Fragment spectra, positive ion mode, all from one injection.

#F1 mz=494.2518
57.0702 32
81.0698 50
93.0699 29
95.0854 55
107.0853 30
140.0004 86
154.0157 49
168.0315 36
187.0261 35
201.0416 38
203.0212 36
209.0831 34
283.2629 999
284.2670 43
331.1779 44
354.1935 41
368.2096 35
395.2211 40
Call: Unassigned. Observed at 8.4 min.

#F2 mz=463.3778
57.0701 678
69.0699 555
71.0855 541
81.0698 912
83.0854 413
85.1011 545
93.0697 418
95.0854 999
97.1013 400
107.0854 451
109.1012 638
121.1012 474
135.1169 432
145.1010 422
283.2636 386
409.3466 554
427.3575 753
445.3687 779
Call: Ion C29H51O4+, likely [M+H]+ of C29H50O4; structure open. Observed at 8.4 min.
Peak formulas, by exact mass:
  m/z 57.0701 C4H9+
  m/z 69.0699 C5H9+
  m/z 71.0855 C5H11+
  m/z 81.0698 C6H9+
  m/z 83.0854 C6H11+
  m/z 85.1011 C6H13+
  m/z 93.0697 C7H9+
  m/z 95.0854 C7H11+
  m/z 97.1013 C7H13+
  m/z 107.0854 C8H11+
  m/z 109.1012 C8H13+
  m/z 135.1169 C10H15+
  m/z 145.1010 C11H13+
  m/z 283.2636 C18H35O2+ loss of C11H16O2
  m/z 409.3466 C29H45O+ loss of 3 H2O
  m/z 427.3575 C29H47O2+ loss of 2 H2O
  m/z 445.3687 C29H49O3+ loss of H2O
Candidates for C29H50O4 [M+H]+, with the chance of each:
  CC(=O)C12OC(C)(CCCC(C)CCCC(C)CCCC(C)C)CCC1(O)C(=O)C(C)=C2C (6%)
  CCC(CCC(C)C1CCC2C3COC(=O)C4CC(O)C(O)CC4(C)C3CCC12C)C(C)C (5%)
  Alpha-Tocospiro A, CC(=O)C1(O)C(C)=C(C)C(=O)C12CCC(C)(CCCC(C)CCCC(C)CCCC(C)C)O2 (5%)
  not listed (84%)

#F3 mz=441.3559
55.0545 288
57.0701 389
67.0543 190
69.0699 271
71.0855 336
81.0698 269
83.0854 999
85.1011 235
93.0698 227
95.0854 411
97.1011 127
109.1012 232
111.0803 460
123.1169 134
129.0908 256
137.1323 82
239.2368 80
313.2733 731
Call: Unknown. Observed at 8.5 min.

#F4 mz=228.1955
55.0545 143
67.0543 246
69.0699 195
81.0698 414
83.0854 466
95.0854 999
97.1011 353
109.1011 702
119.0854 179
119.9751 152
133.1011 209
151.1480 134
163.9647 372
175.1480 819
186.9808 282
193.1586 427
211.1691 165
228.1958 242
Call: The ion is C13H26NO2+. Class: Fatty Acyls. Observed at 8.5 min.
Peak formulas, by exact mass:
  m/z 55.0545 C4H7+ loss of C9H19NO2
  m/z 67.0543 C5H7+ loss of C8H19NO2
  m/z 69.0699 C5H9+ loss of C8H17NO2
  m/z 81.0698 C6H9+ loss of C7H17NO2
  m/z 83.0854 C6H11+ loss of C7H15NO2
  m/z 95.0854 C7H11+ loss of C6H15NO2
  m/z 97.1011 C7H13+ loss of C6H13NO2
  m/z 109.1011 C8H13+ loss of C5H13NO2
  m/z 119.0854 C9H11+ loss of C4H15NO2
  m/z 133.1011 C10H13+ loss of C3H13NO2
  m/z 151.1480 C11H19+ loss of C2H7NO2
  m/z 175.1480 C13H19+ loss of 2 H2O + NH3
  m/z 193.1586 C13H21O+ loss of H2O + NH3
  m/z 211.1691 C13H23O2+ loss of NH3
  m/z 228.1958 C13H26NO2+ precursor

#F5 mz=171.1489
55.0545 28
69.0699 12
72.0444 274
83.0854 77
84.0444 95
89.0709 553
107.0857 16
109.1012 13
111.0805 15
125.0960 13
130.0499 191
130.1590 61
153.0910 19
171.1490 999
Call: Ion C9H19N2O+, likely [M+H]+ of C9H18N2O; structure open. Observed at 8.5 min.
Peak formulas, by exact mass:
  m/z 55.0545 C4H7+ loss of C5H12N2O
  m/z 72.0444 C3H6NO+ loss of C6H13N
  m/z 83.0854 C6H11+ loss of C3H8N2O
  m/z 84.0444 C4H6NO+ loss of C5H13N
  m/z 89.0709 C3H9N2O+ loss of C6H10
  m/z 171.1490 C9H19N2O+ precursor
Candidates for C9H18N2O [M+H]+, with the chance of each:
  3-Cyclohexyl-1,1-dimethylurea, CN(C)C(=O)NC1CCCCC1 (14%)
  not listed (86%)

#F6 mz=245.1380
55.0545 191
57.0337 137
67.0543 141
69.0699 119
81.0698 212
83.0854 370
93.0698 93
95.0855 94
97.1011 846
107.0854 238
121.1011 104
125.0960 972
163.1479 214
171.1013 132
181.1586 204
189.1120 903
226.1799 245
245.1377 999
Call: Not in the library, but it fragments like Diethyl 2-methyl-3-oxosuccinate (CCOC(=O)C(=O)C(C)C(=O)OCC) offset by +42.0470 = +C3H6. Likely C12H20O5, observed as [M+H]+. The formula is firmer than the structure. Observed at 8.5 min.
Peak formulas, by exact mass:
  m/z 55.0545 C4H7+ loss of C8H14O5
  m/z 57.0337 C3H5O+ loss of C9H16O4
  m/z 67.0543 C5H7+ loss of C7H14O5
  m/z 69.0699 C5H9+ loss of C7H12O5
  m/z 81.0698 C6H9+ loss of C6H12O5
  m/z 83.0854 C6H11+ loss of C6H10O5
  m/z 93.0698 C7H9+ loss of C5H12O5
  m/z 97.1011 C7H13+ loss of C5H8O5
  m/z 107.0854 C8H11+ loss of C4H10O5
  m/z 171.1013 C9H15O3+ loss of C3H6O2
  m/z 189.1120 C9H17O4+ loss of C3H4O
  m/z 245.1377 C12H21O5+ precursor

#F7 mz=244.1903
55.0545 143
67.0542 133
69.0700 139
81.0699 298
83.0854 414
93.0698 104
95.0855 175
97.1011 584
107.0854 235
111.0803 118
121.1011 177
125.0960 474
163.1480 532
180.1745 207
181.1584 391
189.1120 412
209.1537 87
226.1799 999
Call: The ion is C13H26NO3+. Observed at 8.6 min.
Peak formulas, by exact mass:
  m/z 55.0545 C4H7+ loss of C9H19NO3
  m/z 67.0542 C5H7+ loss of C8H19NO3
  m/z 69.0700 C5H9+ loss of C8H17NO3
  m/z 81.0699 C6H9+ loss of C7H17NO3
  m/z 83.0854 C6H11+ loss of C7H15NO3
  m/z 93.0698 C7H9+ loss of C6H17NO3
  m/z 95.0855 C7H11+ loss of C6H15NO3
  m/z 97.1011 C7H13+ loss of C6H13NO3
  m/z 107.0854 C8H11+ loss of C5H15NO3
  m/z 111.0803 C7H11O+ loss of C6H15NO2
  m/z 163.1480 C12H19+ loss of CH7NO3
  m/z 180.1745 C12H22N+ loss of CH2O2 + H2O
  m/z 181.1584 C12H21O+ loss of CH5NO2
  m/z 209.1537 C13H21O2+ loss of H2O + NH3
  m/z 226.1799 C13H24NO2+ loss of H2O

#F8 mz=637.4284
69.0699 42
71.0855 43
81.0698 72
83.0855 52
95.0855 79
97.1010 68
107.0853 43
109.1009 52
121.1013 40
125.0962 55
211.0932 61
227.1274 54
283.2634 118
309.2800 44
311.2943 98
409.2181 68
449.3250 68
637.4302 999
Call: Ion C34H62NaO9+, likely [M+Na]+ of C34H62O9; structure open. Class: Fatty Acyls. Observed at 8.7 min.
Peak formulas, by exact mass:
  m/z 69.0699 C5H9+
  m/z 71.0855 C5H11+
  m/z 81.0698 C6H9+
  m/z 83.0855 C6H11+
  m/z 95.0855 C7H11+
  m/z 97.1010 C7H13+
  m/z 107.0853 C8H11+
  m/z 109.1009 C8H13+
  m/z 211.0932 C9H16NaO4+
  m/z 227.1274 C12H19O4+
  m/z 283.2634 C18H35O2+
  m/z 311.2943 C20H39O2+
  m/z 409.2181 C20H34NaO7+
  m/z 637.4302 C34H62NaO9+ precursor

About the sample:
Mass spectrometer: Q Exactive
Run type: blank
Method: C18 positive ESI Q Exactive Plus
Dataset: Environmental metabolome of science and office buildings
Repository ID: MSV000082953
